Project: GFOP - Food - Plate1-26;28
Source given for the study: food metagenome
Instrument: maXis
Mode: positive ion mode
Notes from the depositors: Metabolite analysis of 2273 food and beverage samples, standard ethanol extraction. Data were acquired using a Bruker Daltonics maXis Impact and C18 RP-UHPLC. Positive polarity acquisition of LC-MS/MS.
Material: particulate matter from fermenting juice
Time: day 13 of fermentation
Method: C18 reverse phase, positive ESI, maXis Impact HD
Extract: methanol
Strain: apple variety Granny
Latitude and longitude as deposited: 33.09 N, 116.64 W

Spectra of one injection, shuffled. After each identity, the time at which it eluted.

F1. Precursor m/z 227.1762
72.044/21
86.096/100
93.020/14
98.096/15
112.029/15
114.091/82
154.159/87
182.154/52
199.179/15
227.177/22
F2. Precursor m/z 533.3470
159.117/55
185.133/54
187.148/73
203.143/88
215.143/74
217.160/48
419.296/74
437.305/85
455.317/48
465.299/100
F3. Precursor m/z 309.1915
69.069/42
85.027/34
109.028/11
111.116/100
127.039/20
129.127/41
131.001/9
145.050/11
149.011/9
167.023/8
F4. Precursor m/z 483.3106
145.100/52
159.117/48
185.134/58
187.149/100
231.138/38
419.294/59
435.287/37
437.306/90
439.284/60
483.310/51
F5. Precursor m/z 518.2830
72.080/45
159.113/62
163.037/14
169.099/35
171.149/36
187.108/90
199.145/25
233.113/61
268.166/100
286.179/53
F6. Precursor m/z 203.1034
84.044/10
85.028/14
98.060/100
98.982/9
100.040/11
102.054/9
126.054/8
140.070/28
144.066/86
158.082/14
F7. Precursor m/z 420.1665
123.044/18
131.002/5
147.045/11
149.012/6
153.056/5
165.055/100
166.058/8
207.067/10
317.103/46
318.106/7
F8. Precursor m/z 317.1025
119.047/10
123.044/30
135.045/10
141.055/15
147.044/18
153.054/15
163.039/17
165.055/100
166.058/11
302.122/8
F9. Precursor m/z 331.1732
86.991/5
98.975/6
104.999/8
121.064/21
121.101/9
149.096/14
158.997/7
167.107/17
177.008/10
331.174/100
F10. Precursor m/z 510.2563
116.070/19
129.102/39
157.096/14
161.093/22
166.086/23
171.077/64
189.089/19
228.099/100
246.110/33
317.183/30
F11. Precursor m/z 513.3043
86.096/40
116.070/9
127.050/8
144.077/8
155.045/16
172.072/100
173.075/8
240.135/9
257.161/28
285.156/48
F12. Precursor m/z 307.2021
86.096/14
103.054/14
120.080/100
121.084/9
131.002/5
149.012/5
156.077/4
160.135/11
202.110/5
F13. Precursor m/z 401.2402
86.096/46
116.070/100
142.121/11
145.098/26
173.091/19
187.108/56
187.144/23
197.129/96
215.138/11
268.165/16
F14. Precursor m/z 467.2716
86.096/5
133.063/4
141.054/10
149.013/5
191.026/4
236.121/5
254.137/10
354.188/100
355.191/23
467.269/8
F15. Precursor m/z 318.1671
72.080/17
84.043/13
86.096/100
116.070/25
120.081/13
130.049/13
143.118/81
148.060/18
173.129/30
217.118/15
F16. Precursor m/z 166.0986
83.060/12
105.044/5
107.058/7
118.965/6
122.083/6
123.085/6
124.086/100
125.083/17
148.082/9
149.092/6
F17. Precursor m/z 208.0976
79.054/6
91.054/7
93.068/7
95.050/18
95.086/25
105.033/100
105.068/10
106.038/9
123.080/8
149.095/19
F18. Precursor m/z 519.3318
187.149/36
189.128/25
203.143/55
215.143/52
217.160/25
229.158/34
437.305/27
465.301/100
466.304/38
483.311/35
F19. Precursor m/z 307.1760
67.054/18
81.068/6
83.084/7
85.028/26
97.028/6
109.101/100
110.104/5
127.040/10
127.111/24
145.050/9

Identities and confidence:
F1 (227.1762): Ion formula C12H23N2O2+; adduct and structure open. Likely class: Carboxylic acids and derivatives. RT = 3.8 min.
Peak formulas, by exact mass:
72.044 C3H6NO+ loss of C9H17NO
86.096 C5H12N+ loss of C7H11NO2
93.020 C5H3NO+•
98.096 C6H12N+ loss of C6H11NO2
114.091 C6H12NO+ loss of C6H11NO
154.159 C10H20N+ loss of C2H3NO2
182.154 C11H20NO+ loss of CH3NO
199.179 C11H23N2O+ loss of CO
227.177 C12H23N2O2+ precursor
F2 (533.3470): Ion C31H49O7+, likely [M+H]+ of C31H48O7; structure open. RT = 5.0 min.
Peak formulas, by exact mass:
159.117 C12H15+
185.133 C14H17+
187.148 C14H19+
203.143 C14H19O+
215.143 C15H19O+
437.305 C29H41O3+ loss of C2H8O4
465.299 C30H41O4+ loss of CH8O3
F3 (309.1915): Ion C14H29O7+, likely [M+H]+ of C14H28O7; structure open. RT = 3.2 min.
Peak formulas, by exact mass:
69.069 C5H9+
85.027 C4H5O2+
109.028 C6H5O2+
111.116 C8H15+ loss of C6H14O7
127.039 C6H7O3+ loss of C8H22O4
129.127 C8H17O+ loss of C6H12O6
145.050 C6H9O4+ loss of C8H20O3
F4 (483.3106): Ion formula C30H43O5+; adduct and structure open. RT = 4.2 min.
Peak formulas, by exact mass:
145.100 C11H13+
159.117 C12H15+
187.149 C14H19+
231.138 C15H19O2+
419.294 C29H39O2+ loss of CH2O2 + H2O
435.287 C29H39O3+ loss of CH4O2
439.284 C28H39O4+ loss of C2H4O
483.310 C30H43O5+ precursor
F5 (518.2830): Ion C22H40N5O9+, likely [M+H]+ of C22H39N5O9; structure open. RT = 2.4 min.
Chance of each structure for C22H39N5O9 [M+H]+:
CC(C)C(N)C(=O)NC(CO)C(=O)NC(C(=O)NC(C(=O)NC(CC(=O)O)C(=O)O)C(C)C)C(C)C (in silico) 11%
CC(C)C(NC(=O)C(N)CO)C(=O)NC(C(=O)NC(C(=O)NC(CC(=O)O)C(=O)O)C(C)C)C(C)C (in silico) 5%
not listed 84%
Peak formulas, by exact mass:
72.080 C4H10N+
159.113 C7H15N2O2+
163.037 C7H5N3O2+•
171.149 C9H19N2O+
187.108 C8H15N2O3+
199.145 C10H19N2O2+
233.113 C9H17N2O5+
268.166 C15H24O4+•
F6 (203.1034): Ion formula C8H15N2O4+; adduct and structure open. RT = 0.3 min.
Peak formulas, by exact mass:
84.044 C4H6NO+ loss of C4H9NO3
85.028 C4H5O2+ loss of C4H10N2O2
98.060 C5H8NO+ loss of C3H7NO3
100.040 C4H6NO2+ loss of C4H9NO2
102.054 C4H8NO2+ loss of C4H7NO2
126.054 C6H8NO2+ loss of C2H7NO2
140.070 C7H10NO2+ loss of CH5NO2
144.066 C6H10NO3+ loss of C2H5NO
F7 (420.1665): Ion formula C21H26NO8+; adduct and structure open. RT = 2.4 min.
Peak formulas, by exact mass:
123.044 C7H7O2+
147.045 C9H7O2+
165.055 C9H9O3+
317.103 C17H17O6+ loss of C4H9NO2
F8 (317.1025): Ion C17H17O6+, likely [M+H]+ of C17H16O6; structure open. RT = 2.0 min.
Peak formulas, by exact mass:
123.044 C7H7O2+ loss of C10H10O4
141.055 C7H9O3+ loss of C10H8O3
147.044 C9H7O2+ loss of C8H10O4
153.054 C8H9O3+ loss of C9H8O3
163.039 C9H7O3+ loss of C8H10O3
165.055 C9H9O3+ loss of C8H8O3
F9 (331.1732): Ion C14H28NaO7+, likely [M+Na]+ of C14H28O7; structure open. This ion alone may not settle the call. RT = 3.3 min.
Peak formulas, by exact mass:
121.064 C8H9O+
121.101 C9H13+
149.096 C10H13O+ loss of C4H15NaO6
167.107 C10H15O2+ loss of C4H13NaO5
331.174 C14H28NaO7+ precursor
F10 (510.2563): Ion C23H36N5O8+, likely [M+H]+ of C23H35N5O8; structure open. RT = 2.9 min.
Chance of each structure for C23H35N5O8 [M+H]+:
CC(C)C(NC(=O)CNC(=O)C(NC(=O)C(N)CO)C(C)O)C(=O)NC(Cc1ccccc1)C(=O)O (in silico) 15%
not listed 85%
Peak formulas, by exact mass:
116.070 C5H10NO2+
129.102 C6H13N2O+
157.096 C7H13N2O2+
166.086 C9H12NO2+
171.077 C7H11N2O3+
189.089 C10H11N3O+•
228.099 C11H16O5+•
F11 (513.3043): Ion C23H41N6O7+, likely [M+H]+ of C23H40N6O7; structure open. RT = 3.2 min.
Peak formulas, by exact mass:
86.096 C5H12N+
116.070 C5H10NO2+
127.050 C5H7N2O2+
144.077 C5H10N3O2+
155.045 C6H7N2O3+
172.072 C6H10N3O3+
257.161 C11H21N4O3+
285.156 C12H21N4O4+
F12 (307.2021): Ion C17H27N2O3+, likely [M+H]+ of C17H26N2O3; structure open. RT = 4.0 min.
Chance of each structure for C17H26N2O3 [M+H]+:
CCOC(=O)C(CC(C)C)NC(=O)C(N)Cc1ccccc1 (in silico) 20%
not listed 80%
Peak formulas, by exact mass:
86.096 C5H12N+
103.054 C8H7+
120.080 C8H10N+ loss of C9H17NO3
F13 (401.2402): Ion C18H33N4O6+, likely [M+H]+ of C18H32N4O6; structure open. RT = 2.4 min.
Chance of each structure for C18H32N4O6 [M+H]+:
CC(C)CC(N)C(=O)NC(C(=O)NC(C)C(=O)N1CCCC1C(=O)O)C(C)O (in silico) 13%
CCC(C)C(N)C(=O)NC(C(=O)NC(C)C(=O)N1CCCC1C(=O)O)C(C)O (in silico) 6%
not listed 81%
Peak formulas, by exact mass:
86.096 C5H12N+
116.070 C5H10NO2+
173.091 C7H13N2O3+
187.108 C8H15N2O3+
187.144 C9H19N2O2+
197.129 C10H17N2O2+
215.138 C10H19N2O3+ loss of C8H14N2O3
268.165 C13H22N3O3+ loss of C5H11NO3
F14 (467.2716): Ion C22H40N2NaO7+, likely [M+Na]+ of C22H40N2O7; structure open. Likely class: Peptidomimetics. RT = 5.5 min.
Peak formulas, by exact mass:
86.096 C5H12N+
141.054 C7H9O3+
254.137 C11H21NNaO4+
354.188 C16H29NNaO6+ loss of C6H11NO
467.269 C22H40N2NaO7+ precursor
F15 (318.1671): Ion C13H24N3O6+, likely [M+H]+ of C13H23N3O6; structure open. RT = 0.5 min.
Chance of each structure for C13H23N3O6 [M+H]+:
Leu-Gly-Glu, CC(C)CC(N)C(=O)NCC(=O)NC(CCC(=O)O)C(=O)O 7%
Gly-Leu-Glu, CC(C)CC(NC(=O)CN)C(=O)NC(CCC(=O)O)C(=O)O 5%
Gly-Glu-Leu, CC(C)CC(NC(=O)C(CCC(=O)O)NC(=O)CN)C(=O)O 3%
not listed 85%
Peak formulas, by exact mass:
72.080 C4H10N+
84.043 C4H6NO+
86.096 C5H12N+
116.070 C5H10NO2+
120.081 C8H10N+ loss of C5H14N2O6
143.118 C7H15N2O+ loss of C6H9NO5
148.060 C5H10NO4+ loss of C8H14N2O2
217.118 C9H17N2O4+ loss of C4H7NO2
F16 (166.0986): Ion C8H12N3O+, likely [M+H]+ of C8H11N3O; structure open. RT = 10.8 min.
Chance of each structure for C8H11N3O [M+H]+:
N-(4,6-dimethylpyrimidin-2-yl)acetamide, CC(=O)Nc1nc(C)cc(C)n1 5%
N-(2,5-dimethylpyrimidin-4-yl)acetamide, CC(=O)Nc1nc(C)ncc1C (in silico) 5%
not listed 90%
Peak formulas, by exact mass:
83.060 C4H7N2+ loss of C4H5NO
105.044 C6H5N2+ loss of C2H7NO
124.086 C6H10N3+ loss of C2H2O
F17 (208.0976): Ion formula C11H14NO3+; adduct and structure open. RT = 2.8 min.
Peak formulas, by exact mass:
79.054 C6H7+ loss of C5H7NO3
91.054 C7H7+ loss of C4H7NO3
95.050 C6H7O+ loss of C5H7NO2
95.086 C7H11+ loss of C4H3NO3
105.033 C7H5O+ loss of C4H9NO2
123.080 C8H11O+ loss of C3H3NO2
149.095 C10H13O+ loss of CHNO2
F18 (519.3318): Ion C30H47O7+, likely [M+H]+ of C30H46O7; structure open. RT = 4.3 min.
Peak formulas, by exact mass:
187.149 C14H19+
203.143 C14H19O+
215.143 C15H19O+
229.158 C16H21O+
437.305 C29H41O3+ loss of CH6O4
465.301 C30H41O4+ loss of 3 H2O
483.311 C30H43O5+ loss of 2 H2O
F19 (307.1760): Ion formula C14H27O7+; adduct and structure open. RT = 2.9 min.
Peak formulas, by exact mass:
67.054 C5H7+
85.028 C4H5O2+
97.028 C5H5O2+
109.101 C8H13+ loss of C6H14O7
127.040 C6H7O3+ loss of C8H20O4
127.111 C8H15O+ loss of C6H12O6
145.050 C6H9O4+ loss of C8H18O3
